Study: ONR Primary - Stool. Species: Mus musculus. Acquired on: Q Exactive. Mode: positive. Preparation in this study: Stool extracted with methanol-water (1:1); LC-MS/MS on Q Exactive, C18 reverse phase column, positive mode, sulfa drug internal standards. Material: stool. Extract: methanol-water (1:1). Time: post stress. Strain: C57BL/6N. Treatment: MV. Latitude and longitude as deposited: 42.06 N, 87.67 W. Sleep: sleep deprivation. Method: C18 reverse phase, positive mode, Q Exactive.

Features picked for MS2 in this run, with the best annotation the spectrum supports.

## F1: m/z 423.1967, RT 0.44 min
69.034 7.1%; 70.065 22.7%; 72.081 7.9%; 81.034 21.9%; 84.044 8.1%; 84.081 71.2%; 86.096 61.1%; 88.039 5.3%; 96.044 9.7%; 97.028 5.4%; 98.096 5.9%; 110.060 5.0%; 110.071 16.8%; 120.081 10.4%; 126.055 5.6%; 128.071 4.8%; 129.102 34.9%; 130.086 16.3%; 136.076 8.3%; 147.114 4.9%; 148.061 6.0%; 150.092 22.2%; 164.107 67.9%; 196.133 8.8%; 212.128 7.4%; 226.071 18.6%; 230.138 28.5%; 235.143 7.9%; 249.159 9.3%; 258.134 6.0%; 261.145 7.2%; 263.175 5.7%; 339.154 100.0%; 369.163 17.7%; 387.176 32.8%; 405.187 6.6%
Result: Likely formula C17H30N2O10 ([M+H]+, ion C17H31N2O10+). Likely class: Carboxylic acids and derivatives.
Structure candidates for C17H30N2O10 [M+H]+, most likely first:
N-Fructosyl isoleucylglutamate, CCC(C)C(NCC1(O)OCC(O)C(O)C1O)C(=O)NC(CCC(=O)O)C(=O)O (0.14)
CC(C)CC(NCC(=O)C(O)C(O)C(O)CO)C(=O)NC(CCC(=O)O)C(=O)O (in silico) (0.10)
none of these (0.76)

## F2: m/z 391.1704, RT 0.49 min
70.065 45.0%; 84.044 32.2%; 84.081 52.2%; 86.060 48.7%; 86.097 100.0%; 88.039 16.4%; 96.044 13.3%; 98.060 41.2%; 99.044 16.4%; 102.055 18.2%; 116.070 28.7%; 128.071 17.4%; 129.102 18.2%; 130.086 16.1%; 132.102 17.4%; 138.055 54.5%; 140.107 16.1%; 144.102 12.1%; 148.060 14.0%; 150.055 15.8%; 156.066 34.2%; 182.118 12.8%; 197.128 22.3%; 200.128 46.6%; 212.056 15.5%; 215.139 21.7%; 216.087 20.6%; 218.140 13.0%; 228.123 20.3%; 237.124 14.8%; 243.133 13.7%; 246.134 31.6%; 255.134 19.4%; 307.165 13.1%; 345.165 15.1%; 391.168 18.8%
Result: Ion formula probably C16H27N2O9+.

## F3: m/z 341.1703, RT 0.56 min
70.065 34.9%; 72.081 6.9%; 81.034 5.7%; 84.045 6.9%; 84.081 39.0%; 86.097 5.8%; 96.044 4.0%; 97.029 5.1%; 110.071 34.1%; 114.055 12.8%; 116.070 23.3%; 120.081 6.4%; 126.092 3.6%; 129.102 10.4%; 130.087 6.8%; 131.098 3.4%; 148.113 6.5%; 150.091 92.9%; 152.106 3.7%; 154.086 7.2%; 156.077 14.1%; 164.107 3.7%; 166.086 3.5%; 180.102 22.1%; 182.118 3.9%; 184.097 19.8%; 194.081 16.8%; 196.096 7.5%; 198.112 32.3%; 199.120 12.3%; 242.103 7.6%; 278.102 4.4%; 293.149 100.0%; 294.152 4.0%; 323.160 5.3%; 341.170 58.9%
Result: Composition C16H25N2O6+; not identified further.

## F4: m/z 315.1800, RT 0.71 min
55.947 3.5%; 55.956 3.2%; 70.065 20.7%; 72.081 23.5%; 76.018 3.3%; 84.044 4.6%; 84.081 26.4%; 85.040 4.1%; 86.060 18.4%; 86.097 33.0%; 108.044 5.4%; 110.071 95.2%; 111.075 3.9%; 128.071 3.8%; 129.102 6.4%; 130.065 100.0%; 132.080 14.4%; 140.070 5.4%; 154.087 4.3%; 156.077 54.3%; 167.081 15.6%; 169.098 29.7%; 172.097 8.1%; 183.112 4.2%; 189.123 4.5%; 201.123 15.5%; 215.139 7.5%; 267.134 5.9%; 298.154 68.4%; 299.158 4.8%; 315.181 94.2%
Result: Likely formula C17H22N4O2 ([M+H]+, ion C17H23N4O2+).

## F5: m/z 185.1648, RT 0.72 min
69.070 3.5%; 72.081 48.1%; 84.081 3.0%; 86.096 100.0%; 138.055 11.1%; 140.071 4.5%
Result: Composition C10H21N2O+; not identified further. Likely class: Carboxylic acids and derivatives.

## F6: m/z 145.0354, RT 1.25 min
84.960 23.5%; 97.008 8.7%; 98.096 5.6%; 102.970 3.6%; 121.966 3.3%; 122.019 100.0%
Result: No annotation.

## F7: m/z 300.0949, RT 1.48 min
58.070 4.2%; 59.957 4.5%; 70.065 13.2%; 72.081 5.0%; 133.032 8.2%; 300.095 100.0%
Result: Formula only (level 4): C16H14FN3S, [M+H]+.

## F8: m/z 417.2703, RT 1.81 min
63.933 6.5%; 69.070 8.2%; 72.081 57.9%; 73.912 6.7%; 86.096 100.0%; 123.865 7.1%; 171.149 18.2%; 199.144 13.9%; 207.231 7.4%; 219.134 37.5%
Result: Likely formula C19H36N4O6 ([M+H]+, ion C19H37N4O6+). Likely class: Polypeptides.
Structure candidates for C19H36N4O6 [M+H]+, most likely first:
CCC(C)C(NC(=O)C(NC(=O)C(N)C(C)C)C(C)C)C(=O)NC(CO)C(=O)O (in silico) (0.08)
CC(C)CC(NC(=O)C(NC(=O)C(N)C(C)C)C(C)C)C(=O)NC(CO)C(=O)O (in silico) (0.03)
none of these (0.89)
